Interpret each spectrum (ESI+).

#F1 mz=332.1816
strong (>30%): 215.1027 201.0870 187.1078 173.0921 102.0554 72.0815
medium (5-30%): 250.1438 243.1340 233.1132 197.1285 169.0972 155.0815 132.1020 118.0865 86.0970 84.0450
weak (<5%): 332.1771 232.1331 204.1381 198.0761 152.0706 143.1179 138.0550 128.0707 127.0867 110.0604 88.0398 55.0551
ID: C14H26N3O6+; most likely C14H25N3O6 as [M+H]+. No structure assigned. Confidence 1.00. Retention 1.0 min.
Peak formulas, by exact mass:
55.0551 = C4H7+
72.0815 = C4H10N+
84.0450 = C4H6NO+
86.0970 = C5H12N+
102.0554 = C4H8NO2+
118.0865 = C5H12NO2+
132.1020 = C6H14NO2+
155.0815 = C7H11N2O2+ (loss of C7H15NO4)
169.0972 = C8H13N2O2+ (loss of C6H13NO4)
173.0921 = C7H13N2O3+ (loss of C7H13NO3)
187.1078 = C8H15N2O3+ (loss of C6H11NO3)
197.1285 = C10H17N2O2+ (loss of C4H9NO4)
198.0761 = C9H12NO4+ (loss of C5H14N2O2)
201.0870 = C8H13N2O4+ (loss of C6H13NO2)
215.1027 = C9H15N2O4+ (loss of C5H11NO2)
233.1132 = C9H17N2O5+ (loss of C5H9NO)
243.1340 = C11H19N2O4+ (loss of C3H7NO2)

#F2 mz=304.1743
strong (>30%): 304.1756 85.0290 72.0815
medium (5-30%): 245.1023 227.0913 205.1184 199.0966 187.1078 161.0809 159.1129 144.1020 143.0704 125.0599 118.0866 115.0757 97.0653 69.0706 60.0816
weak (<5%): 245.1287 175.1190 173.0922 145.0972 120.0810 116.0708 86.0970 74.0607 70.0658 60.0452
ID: Lipid: CAR 7:1;O2 (C14H25NO6, [M+H]+). The places of the oxygens and of any double bond are not determined. Retention 1.0 min.
Peak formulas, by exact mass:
60.0452 = C2H6NO+
60.0816 = C3H10N+
69.0706 = C5H9+
70.0658 = C4H8N+
72.0815 = C4H10N+
85.0290 = C4H5O2+
86.0970 = C5H12N+
97.0653 = C6H9O+
115.0757 = C6H11O2+ (loss of C8H15NO4)
116.0708 = C5H10NO2+ (loss of C9H16O4)
118.0866 = C5H12NO2+ (loss of C9H14O4)
125.0599 = C7H9O2+ (loss of C7H17NO4)
143.0704 = C7H11O3+ (loss of C7H15NO3)
144.1020 = C7H14NO2+ (loss of C7H12O4)
161.0809 = C7H13O4+ (loss of C7H13NO2)
199.0966 = C10H15O4+ (loss of C4H11NO2)
227.0913 = C11H15O5+ (loss of C3H11NO)
245.1023 = C11H17O6+ (loss of C3H9N)
304.1756 = C14H26NO6+ (precursor)

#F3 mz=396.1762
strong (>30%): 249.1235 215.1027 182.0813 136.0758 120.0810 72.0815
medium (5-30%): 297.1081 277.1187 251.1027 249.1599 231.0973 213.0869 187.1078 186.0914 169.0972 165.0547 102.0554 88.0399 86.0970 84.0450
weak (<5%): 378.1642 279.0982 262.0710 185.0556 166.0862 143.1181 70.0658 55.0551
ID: C18H26N3O7+; most likely C18H25N3O7 as [M+H]+. No structure assigned. Class: Polypeptides. Confidence 0.99. Retention 1.0 min.
Peak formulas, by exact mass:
55.0551 = C4H7+
70.0658 = C4H8N+
72.0815 = C4H10N+
84.0450 = C4H6NO+
86.0970 = C5H12N+
88.0399 = C3H6NO2+
102.0554 = C4H8NO2+
120.0810 = C8H10N+
136.0758 = C8H10NO+
143.1181 = C7H15N2O+
165.0547 = C9H9O3+
169.0972 = C8H13N2O2+
182.0813 = C9H12NO3+
185.0556 = C7H9N2O4+
186.0914 = C12H12NO+
187.1078 = C8H15N2O3+
213.0869 = C9H13N2O4+ (loss of C9H13NO3)
215.1027 = C9H15N2O4+ (loss of C9H11NO3)
231.0973 = C9H15N2O5+ (loss of C9H11NO2)
249.1235 = C13H17N2O3+ (loss of C5H9NO4)
249.1599 = C14H21N2O2+ (loss of C4H5NO5)
251.1027 = C12H15N2O4+ (loss of C6H11NO3)
277.1187 = C14H17N2O4+ (loss of C4H9NO3)
297.1081 = C13H17N2O6+ (loss of C5H9NO)
Structure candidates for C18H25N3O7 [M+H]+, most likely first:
Val-Asp-Tyr, CC(C)C(N)C(=O)NC(CC(=O)O)C(=O)NC(Cc1ccc(O)cc1)C(=O)O: 0.49
not listed: 0.51

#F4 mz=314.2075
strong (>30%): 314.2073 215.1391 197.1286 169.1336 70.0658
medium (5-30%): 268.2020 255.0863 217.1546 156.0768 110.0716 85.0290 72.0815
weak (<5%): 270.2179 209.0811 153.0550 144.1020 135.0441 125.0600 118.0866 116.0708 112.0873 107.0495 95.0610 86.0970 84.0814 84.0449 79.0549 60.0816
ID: C15H28N3O4+; most likely C15H27N3O4 as [M+H]+. No structure assigned. Confidence 0.95. Retention 1.1 min.
Peak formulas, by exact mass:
70.0658 = C4H8N+
72.0815 = C4H10N+
85.0290 = C4H5O2+
110.0716 = C5H8N3+
156.0768 = C6H10N3O2+ (loss of C9H18O2)
169.1336 = C9H17N2O+ (loss of C6H11NO3)
197.1286 = C10H17N2O2+ (loss of C5H11NO2)
215.1391 = C10H19N2O3+ (loss of C5H9NO)
217.1546 = C10H21N2O3+ (loss of C5H7NO)
268.2020 = C14H26N3O2+ (loss of CH2O2)
314.2073 = C15H28N3O4+ (precursor)
Structure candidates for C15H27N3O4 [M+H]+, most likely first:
Val-Pro-Val, CC(C)C(N)C(=O)N1CCCC1C(=O)NC(C(=O)O)C(C)C: 0.22
Pro-Val-Val, CC(C)C(NC(=O)C(NC(=O)C1CCCN1)C(C)C)C(=O)O: 0.08
Val-Val-Pro, CC(C)C(N)C(=O)NC(C(=O)N1CCCC1C(=O)O)C(C)C: 0.06
not listed: 0.64

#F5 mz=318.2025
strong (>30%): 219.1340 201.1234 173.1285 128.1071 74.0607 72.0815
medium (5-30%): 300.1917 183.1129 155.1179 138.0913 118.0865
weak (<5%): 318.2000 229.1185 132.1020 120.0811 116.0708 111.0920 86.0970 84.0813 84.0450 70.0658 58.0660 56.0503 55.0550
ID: C14H28N3O5+; most likely C14H27N3O5 as [M+H]+. No structure assigned. Confidence 1.00. Retention 1.1 min.
Peak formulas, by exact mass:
55.0550 = C4H7+
72.0815 = C4H10N+
74.0607 = C3H8NO+
86.0970 = C5H12N+
118.0865 = C5H12NO2+
128.1071 = C7H14NO+ (loss of C7H14N2O4)
138.0913 = C8H12NO+ (loss of C6H16N2O4)
155.1179 = C8H15N2O+ (loss of C6H13NO4)
173.1285 = C8H17N2O2+ (loss of C6H11NO3)
183.1129 = C9H15N2O2+ (loss of C5H13NO3)
201.1234 = C9H17N2O3+ (loss of C5H11NO2)
219.1340 = C9H19N2O4+ (loss of C5H9NO)
229.1185 = C10H17N2O4+ (loss of C4H11NO)
300.1917 = C14H26N3O4+ (loss of H2O)
318.2000 = C14H28N3O5+ (precursor)
Structure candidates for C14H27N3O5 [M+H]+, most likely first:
Val-Thr-Val, CC(C)C(N)C(=O)NC(C(=O)NC(C(=O)O)C(C)C)C(C)O: 0.49
not listed: 0.51

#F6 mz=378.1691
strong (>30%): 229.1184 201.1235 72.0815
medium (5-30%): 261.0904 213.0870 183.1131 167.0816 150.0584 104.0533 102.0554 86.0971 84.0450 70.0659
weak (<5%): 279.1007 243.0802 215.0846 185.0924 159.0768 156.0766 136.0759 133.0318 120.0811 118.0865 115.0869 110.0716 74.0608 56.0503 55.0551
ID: C15H28N3O6S+; most likely C15H27N3O6S as [M+H]+. No structure assigned. Class: Polypeptides. Confidence 0.98. Retention 1.1 min.
Peak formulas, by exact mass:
70.0659 = C4H8N+
72.0815 = C4H10N+
84.0450 = C4H6NO+
86.0971 = C5H12N+
102.0554 = C4H8NO2+
104.0533 = C4H10NS+
133.0318 = C5H9O2S+
150.0584 = C5H12NO2S+
167.0816 = C8H11N2O2+
183.1131 = C9H15N2O2+ (loss of C6H13NO4S)
201.1235 = C9H17N2O3+ (loss of C6H11NO3S)
213.0870 = C9H13N2O4+ (loss of C6H15NO2S)
215.0846 = C9H15N2O2S+ (loss of C6H13NO4)
229.1184 = C10H17N2O4+ (loss of C5H11NO2S)
261.0904 = C10H17N2O4S+ (loss of C5H11NO2)
Structure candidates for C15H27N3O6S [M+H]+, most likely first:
Val-Glu-Met, CSCCC(NC(=O)C(CCC(=O)O)NC(=O)C(N)C(C)C)C(=O)O: 0.50
not listed: 0.50

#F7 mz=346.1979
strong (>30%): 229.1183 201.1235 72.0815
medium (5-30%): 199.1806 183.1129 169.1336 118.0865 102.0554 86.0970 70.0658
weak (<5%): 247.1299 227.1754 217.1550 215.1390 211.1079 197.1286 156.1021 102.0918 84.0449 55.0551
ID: C15H28N3O6+; most likely C15H27N3O6 as [M+H]+. No structure assigned. Confidence 0.97. Retention 1.1 min.
Peak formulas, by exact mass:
70.0658 = C4H8N+
72.0815 = C4H10N+
84.0449 = C4H6NO+
86.0970 = C5H12N+
102.0554 = C4H8NO2+
118.0865 = C5H12NO2+
169.1336 = C9H17N2O+ (loss of C6H11NO5)
183.1129 = C9H15N2O2+ (loss of C6H13NO4)
199.1806 = C11H23N2O+ (loss of C4H5NO5)
201.1235 = C9H17N2O3+ (loss of C6H11NO3)
227.1754 = C12H23N2O2+ (loss of C3H5NO4)
229.1183 = C10H17N2O4+ (loss of C5H11NO2)

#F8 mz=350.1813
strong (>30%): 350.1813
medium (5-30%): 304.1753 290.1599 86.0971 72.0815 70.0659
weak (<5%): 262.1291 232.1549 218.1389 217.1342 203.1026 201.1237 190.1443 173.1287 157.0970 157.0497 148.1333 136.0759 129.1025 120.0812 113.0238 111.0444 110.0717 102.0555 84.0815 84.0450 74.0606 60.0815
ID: Ion formula probably C15H28NO8+. Confidence 0.86. Retention 1.1 min.
Peak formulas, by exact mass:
60.0815 = C3H10N+
70.0659 = C4H8N+
72.0815 = C4H10N+
74.0606 = C3H8NO+
84.0450 = C4H6NO+
84.0815 = C5H10N+
86.0971 = C5H12N+
102.0555 = C4H8NO2+
111.0444 = C6H7O2+
113.0238 = C5H5O3+
120.0812 = C8H10N+
136.0759 = C8H10NO+
148.1333 = C7H18NO2+
157.0497 = C7H9O4+ (loss of C8H19NO4)
190.1443 = C9H20NO3+ (loss of C6H8O5)
218.1389 = C10H20NO4+ (loss of C5H8O4)
232.1549 = C11H22NO4+ (loss of C4H6O4)
262.1291 = C11H20NO6+ (loss of C4H8O2)
290.1599 = C13H24NO6+ (loss of C2H4O2)
304.1753 = C14H26NO6+ (loss of CH2O2)
350.1813 = C15H28NO8+ (precursor)

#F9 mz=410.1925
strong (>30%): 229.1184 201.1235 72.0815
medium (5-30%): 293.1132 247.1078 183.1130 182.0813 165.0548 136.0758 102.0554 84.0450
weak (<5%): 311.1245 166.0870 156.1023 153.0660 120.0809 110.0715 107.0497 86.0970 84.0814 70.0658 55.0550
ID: Level 3: related to the [M+H]+ ion of Glu-Val-Phe, CC(C)C(NC(=O)C(N)CCC(=O)O)C(=O)NC(Cc1ccccc1)C(=O)O, with +O (+15.9949 Da). Ion C19H28N3O7+, neutral C19H27N3O7. The scaffold is a hypothesis. Retention 1.1 min.
Peak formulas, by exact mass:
55.0550 = C4H7+
72.0815 = C4H10N+
84.0450 = C4H6NO+
102.0554 = C4H8NO2+
120.0809 = C8H10N+
136.0758 = C8H10NO+
156.1023 = C8H14NO2+
165.0548 = C9H9O3+
166.0870 = C9H12NO2+
182.0813 = C9H12NO3+
183.1130 = C9H15N2O2+
201.1235 = C9H17N2O3+
229.1184 = C10H17N2O4+ (loss of C9H11NO3)

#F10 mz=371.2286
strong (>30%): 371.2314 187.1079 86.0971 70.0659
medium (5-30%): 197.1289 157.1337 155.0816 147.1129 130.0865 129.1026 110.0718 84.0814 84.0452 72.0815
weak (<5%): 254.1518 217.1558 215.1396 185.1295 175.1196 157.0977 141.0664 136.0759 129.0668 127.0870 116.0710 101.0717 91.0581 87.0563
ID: The ion is C17H31N4O5+. Another ion of the same compound would help confirm this. Confidence 0.91. Retention 1.2 min.
Peak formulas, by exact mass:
70.0659 = C4H8N+
72.0815 = C4H10N+
84.0452 = C4H6NO+
84.0814 = C5H10N+
86.0971 = C5H12N+
110.0718 = C5H8N3+
129.1026 = C6H13N2O+
130.0865 = C6H12NO2+
147.1129 = C6H15N2O2+
155.0816 = C7H11N2O2+
157.1337 = C8H17N2O+
187.1079 = C8H15N2O3+ (loss of C9H16N2O2)
197.1289 = C10H17N2O2+ (loss of C7H14N2O3)
215.1396 = C10H19N2O3+ (loss of C7H12N2O2)
371.2314 = C17H31N4O5+ (precursor)

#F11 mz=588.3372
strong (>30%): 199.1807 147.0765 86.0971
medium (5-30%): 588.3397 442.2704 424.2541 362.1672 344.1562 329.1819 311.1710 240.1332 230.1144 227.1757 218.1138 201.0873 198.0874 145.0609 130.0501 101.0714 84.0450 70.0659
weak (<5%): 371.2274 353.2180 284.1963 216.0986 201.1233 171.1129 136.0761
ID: C25H46N7O9+; most likely C25H45N7O9 as [M+H]+. No structure assigned. Class: Polypeptides. Confidence 0.92. Retention 1.2 min.
Peak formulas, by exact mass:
70.0659 = C4H8N+
84.0450 = C4H6NO+
86.0971 = C5H12N+
101.0714 = C4H9N2O+
130.0501 = C5H8NO3+
136.0761 = C8H10NO+
145.0609 = C5H9N2O3+
147.0765 = C5H11N2O3+
171.1129 = C8H15N2O2+
198.0874 = C8H12N3O3+
199.1807 = C11H23N2O+
201.0873 = C8H13N2O4+
201.1233 = C9H17N2O3+
218.1138 = C8H16N3O4+
227.1757 = C12H23N2O2+
284.1963 = C14H26N3O3+
344.1562 = C13H22N5O6+
362.1672 = C13H24N5O7+
424.2541 = C19H38NO9+ (loss of C6H8N6)
588.3397 = C25H46N7O9+ (precursor)

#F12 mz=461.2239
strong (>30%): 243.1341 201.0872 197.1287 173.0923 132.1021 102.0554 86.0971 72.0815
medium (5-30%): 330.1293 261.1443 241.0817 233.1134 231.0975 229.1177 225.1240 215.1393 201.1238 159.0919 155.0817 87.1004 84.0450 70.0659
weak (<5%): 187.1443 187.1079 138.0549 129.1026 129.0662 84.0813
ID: C19H33N4O9+; most likely C19H32N4O9 as [M+H]+. No structure assigned. Class: Polypeptides. Confidence 0.98. Retention 1.2 min.
Peak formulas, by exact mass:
70.0659 = C4H8N+
72.0815 = C4H10N+
84.0450 = C4H6NO+
84.0813 = C5H10N+
86.0971 = C5H12N+
102.0554 = C4H8NO2+
129.0662 = C5H9N2O2+
129.1026 = C6H13N2O+
132.1021 = C6H14NO2+
138.0549 = C7H8NO2+
155.0817 = C7H11N2O2+
159.0919 = C10H11N2+
173.0923 = C7H13N2O3+
187.1079 = C8H15N2O3+
187.1443 = C9H19N2O2+
197.1287 = C10H17N2O2+
201.0872 = C8H13N2O4+
201.1238 = C9H17N2O3+
215.1393 = C10H19N2O3+
225.1240 = C11H17N2O3+
229.1177 = C10H17N2O4+
231.0975 = C9H15N2O5+
233.1134 = C9H17N2O5+
241.0817 = C10H13N2O5+
243.1341 = C11H19N2O4+
261.1443 = C11H21N2O5+
330.1293 = C13H20N3O7+ (loss of C6H13NO2)

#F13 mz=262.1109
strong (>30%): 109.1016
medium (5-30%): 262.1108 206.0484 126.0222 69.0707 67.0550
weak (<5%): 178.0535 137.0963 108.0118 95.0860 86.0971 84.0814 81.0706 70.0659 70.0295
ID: Level 3: related to FA 9:2, with +C2H5NO2S (+107.0041 Da). That gives C11H19NO4S ([M+H]+). The scaffold is a hypothesis. Retention 1.3 min.
Peak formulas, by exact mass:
67.0550 = C5H7+ (loss of C6H13NO4S)
69.0707 = C5H9+ (loss of C6H11NO4S)
81.0706 = C6H9+ (loss of C5H11NO4S)
95.0860 = C7H11+ (loss of C4H9NO4S)
109.1016 = C8H13+ (loss of C3H7NO4S)
137.0963 = C9H13O+ (loss of C2H7NO3S)
178.0535 = C6H12NO3S+ (loss of C5H8O)
206.0484 = C7H12NO4S+ (loss of C4H8)
262.1108 = C11H20NO4S+ (precursor)

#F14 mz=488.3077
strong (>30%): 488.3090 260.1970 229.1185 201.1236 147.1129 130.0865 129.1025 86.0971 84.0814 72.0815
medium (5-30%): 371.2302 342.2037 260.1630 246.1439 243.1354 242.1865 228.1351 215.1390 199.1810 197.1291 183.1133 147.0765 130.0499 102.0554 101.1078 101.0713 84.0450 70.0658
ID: C22H42N5O7+; most likely C22H41N5O7 as [M+H]+. No structure assigned. Class: Polypeptides. Confidence 0.99. Retention 1.3 min.
Peak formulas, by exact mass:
70.0658 = C4H8N+
72.0815 = C4H10N+
84.0450 = C4H6NO+
84.0814 = C5H10N+
86.0971 = C5H12N+
101.0713 = C4H9N2O+
101.1078 = C5H13N2+
102.0554 = C4H8NO2+
129.1025 = C6H13N2O+
130.0499 = C5H8NO3+
130.0865 = C6H12NO2+
147.0765 = C5H11N2O3+
147.1129 = C6H15N2O2+
183.1133 = C9H15N2O2+
197.1291 = C10H17N2O2+
199.1810 = C11H23N2O+
201.1236 = C9H17N2O3+
215.1390 = C10H19N2O3+
228.1351 = C10H18N3O3+
229.1185 = C10H17N2O4+
242.1865 = C12H24N3O2+
260.1970 = C12H26N3O3+
342.2037 = C16H28N3O5+ (loss of C6H14N2O2)
371.2302 = C17H31N4O5+ (loss of C5H11NO2)
488.3090 = C22H42N5O7+ (precursor)

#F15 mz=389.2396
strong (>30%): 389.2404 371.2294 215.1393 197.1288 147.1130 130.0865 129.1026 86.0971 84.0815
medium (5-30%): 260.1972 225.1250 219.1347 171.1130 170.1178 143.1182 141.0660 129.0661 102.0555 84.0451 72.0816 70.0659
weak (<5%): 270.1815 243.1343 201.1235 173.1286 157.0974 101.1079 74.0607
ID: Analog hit: glutaminylleucyllysine | CC(C)CC(NC(=O)C(N)CCC(N)=O)C(=O)NC(CCCCN)C(=O)O | [M+H]+ | delta +0.9840 | +O -HN. That gives C17H32N4O6 ([M+H]+). Probably NH replaced by O (such as amide to acid); the site is not known. The scaffold is a hypothesis. Retention 1.3 min.
Peak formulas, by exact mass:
70.0659 = C4H8N+
72.0816 = C4H10N+
74.0607 = C3H8NO+
84.0451 = C4H6NO+
84.0815 = C5H10N+
86.0971 = C5H12N+
101.1079 = C5H13N2+
102.0555 = C4H8NO2+
129.0661 = C5H9N2O2+
129.1026 = C6H13N2O+
130.0865 = C6H12NO2+
141.0660 = C6H9N2O2+
147.1130 = C6H15N2O2+
170.1178 = C9H16NO2+
197.1288 = C10H17N2O2+ (loss of C7H16N2O4)
215.1393 = C10H19N2O3+ (loss of C7H14N2O3)
243.1343 = C11H19N2O4+ (loss of C6H14N2O2)
260.1972 = C12H26N3O3+ (loss of C5H7NO3)
371.2294 = C17H31N4O5+ (loss of H2O)
389.2404 = C17H33N4O6+ (precursor)

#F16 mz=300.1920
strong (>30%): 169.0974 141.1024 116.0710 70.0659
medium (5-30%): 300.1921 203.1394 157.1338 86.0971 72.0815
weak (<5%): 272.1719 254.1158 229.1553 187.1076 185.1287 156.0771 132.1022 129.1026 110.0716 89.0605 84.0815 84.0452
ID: C14H26N3O4+; most likely C14H25N3O4 as [M+H]+. No structure assigned. Class: Carboxylic acids and derivatives. Confidence 1.00. Retention 1.4 min.
Peak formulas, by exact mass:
70.0659 = C4H8N+
72.0815 = C4H10N+
86.0971 = C5H12N+
116.0710 = C5H10NO2+ (loss of C9H16N2O2)
141.1024 = C7H13N2O+ (loss of C7H13NO3)
157.1338 = C8H17N2O+ (loss of C6H9NO3)
169.0974 = C8H13N2O2+ (loss of C6H13NO2)
203.1394 = C9H19N2O3+ (loss of C5H7NO)
300.1921 = C14H26N3O4+ (precursor)
Structure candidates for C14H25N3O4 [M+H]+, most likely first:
Ala-Ile-Pro, CCC(C)C(NC(=O)C(C)N)C(=O)N1CCCC1C(=O)O: 0.21
Ala-Leu-Pro, CC(C)CC(NC(=O)C(C)N)C(=O)N1CCCC1C(=O)O: 0.07
not listed: 0.72

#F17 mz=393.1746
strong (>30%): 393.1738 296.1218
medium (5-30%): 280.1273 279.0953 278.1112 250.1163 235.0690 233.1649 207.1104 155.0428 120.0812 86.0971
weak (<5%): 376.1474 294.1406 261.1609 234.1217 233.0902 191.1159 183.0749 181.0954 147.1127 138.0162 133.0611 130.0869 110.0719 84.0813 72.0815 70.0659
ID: C16H26N4NaO6+; most likely C16H26N4O6 as [M+Na]+. No structure assigned. Confidence 0.97. Retention 1.4 min.
Peak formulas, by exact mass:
70.0659 = C4H8N+
72.0815 = C4H10N+
86.0971 = C5H12N+
120.0812 = C8H10N+
133.0611 = C4H9N2O3+
138.0162 = C4H5NNaO3+
155.0428 = C4H8N2NaO3+
191.1159 = C9H16N2NaO+
207.1104 = C9H16N2NaO2+ (loss of C7H10N2O4)
233.1649 = C14H21N2O+ (loss of C2H5N2NaO5)
234.1217 = C10H17N3NaO2+ (loss of C6H9NO4)
235.0690 = C9H12N2NaO4+ (loss of C7H14N2O2)
250.1163 = C10H17N3NaO3+ (loss of C6H9NO3)
278.1112 = C11H17N3NaO4+ (loss of C5H9NO2)
279.0953 = C11H16N2NaO5+ (loss of C5H10N2O)
280.1273 = C11H19N3NaO4+ (loss of C5H7NO2)
296.1218 = C11H19N3NaO5+ (loss of C5H7NO)
376.1474 = C16H23N3NaO6+ (loss of NH3)
393.1738 = C16H26N4NaO6+ (precursor)

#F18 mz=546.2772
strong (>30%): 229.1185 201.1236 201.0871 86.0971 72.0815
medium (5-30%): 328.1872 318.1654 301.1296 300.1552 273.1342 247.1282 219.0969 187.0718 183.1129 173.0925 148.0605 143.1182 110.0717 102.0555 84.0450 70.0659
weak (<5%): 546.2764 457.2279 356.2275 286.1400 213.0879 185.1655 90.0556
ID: C23H40N5O10+; most likely C23H39N5O10 as [M+H]+. No structure assigned. Confidence 0.98. Retention 1.5 min.
Peak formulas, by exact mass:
70.0659 = C4H8N+
72.0815 = C4H10N+
84.0450 = C4H6NO+
86.0971 = C5H12N+
90.0556 = C3H8NO2+
102.0555 = C4H8NO2+
110.0717 = C5H8N3+
143.1182 = C7H15N2O+
148.0605 = C5H10NO4+
173.0925 = C7H13N2O3+
183.1129 = C9H15N2O2+
185.1655 = C10H21N2O+
187.0718 = C7H11N2O4+
201.0871 = C8H13N2O4+
201.1236 = C9H17N2O3+
213.0879 = C9H13N2O4+
229.1185 = C10H17N2O4+
247.1282 = C10H19N2O5+
286.1400 = C12H20N3O5+
300.1552 = C13H22N3O5+
301.1296 = C14H21O7+
318.1654 = C13H24N3O6+
328.1872 = C15H26N3O5+
356.2275 = C15H34NO8+ (loss of C8H6N4O2)
546.2764 = C23H40N5O10+ (precursor)

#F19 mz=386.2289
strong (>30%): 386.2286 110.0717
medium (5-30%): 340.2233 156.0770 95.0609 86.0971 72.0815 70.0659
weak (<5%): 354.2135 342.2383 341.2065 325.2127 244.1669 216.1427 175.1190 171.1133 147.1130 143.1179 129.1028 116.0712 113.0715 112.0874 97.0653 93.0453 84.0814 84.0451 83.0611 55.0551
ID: Ion formula probably C18H32N3O6+. Class: Carboxylic acids and derivatives. Confidence 0.89. Retention 1.5 min.
Peak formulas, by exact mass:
70.0659 = C4H8N+
72.0815 = C4H10N+
83.0611 = C4H7N2+
84.0451 = C4H6NO+
86.0971 = C5H12N+
95.0609 = C5H7N2+
110.0717 = C5H8N3+
112.0874 = C5H10N3+
143.1179 = C7H15N2O+
156.0770 = C6H10N3O2+
340.2233 = C17H30N3O4+ (loss of CH2O2)
341.2065 = C17H29N2O5+ (loss of CH3NO)
342.2383 = C17H32N3O4+ (loss of CO2)
386.2286 = C18H32N3O6+ (precursor)

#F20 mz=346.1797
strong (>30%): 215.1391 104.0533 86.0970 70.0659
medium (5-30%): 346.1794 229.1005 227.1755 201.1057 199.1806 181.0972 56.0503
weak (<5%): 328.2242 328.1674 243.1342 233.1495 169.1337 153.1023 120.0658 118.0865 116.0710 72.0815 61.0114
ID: C15H28N3O4S+; most likely C15H27N3O4S as [M+H]+. No structure assigned. Confidence 0.96. Retention 1.5 min.
Peak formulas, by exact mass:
56.0503 = C3H6N+
70.0659 = C4H8N+
72.0815 = C4H10N+
86.0970 = C5H12N+
104.0533 = C4H10NS+
181.0972 = C9H13N2O2+ (loss of C6H15NO2S)
199.1806 = C11H23N2O+ (loss of C4H5NO3S)
201.1057 = C9H17N2OS+ (loss of C6H11NO3)
215.1391 = C10H19N2O3+ (loss of C5H9NOS)
227.1755 = C12H23N2O2+ (loss of C3H5NO2S)
229.1005 = C10H17N2O2S+ (loss of C5H11NO2)
346.1794 = C15H28N3O4S+ (precursor)
Structure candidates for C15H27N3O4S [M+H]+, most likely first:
Met-Pro-Val, CSCCC(N)C(=O)N1CCCC1C(=O)NC(C(=O)O)C(C)C: 0.32
not listed: 0.68

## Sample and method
Sample origin: Mus musculus
MS platform: Q Exactive
Preparation in this study: Fecal extracts and synthetic bile acid standards analysed by LC-MS/MS on a Q Exactive; some samples spiked with standards at 0.3 uM.
Treatment: no spike-in
Material: feces
Genotype: ApoE knockout
Study: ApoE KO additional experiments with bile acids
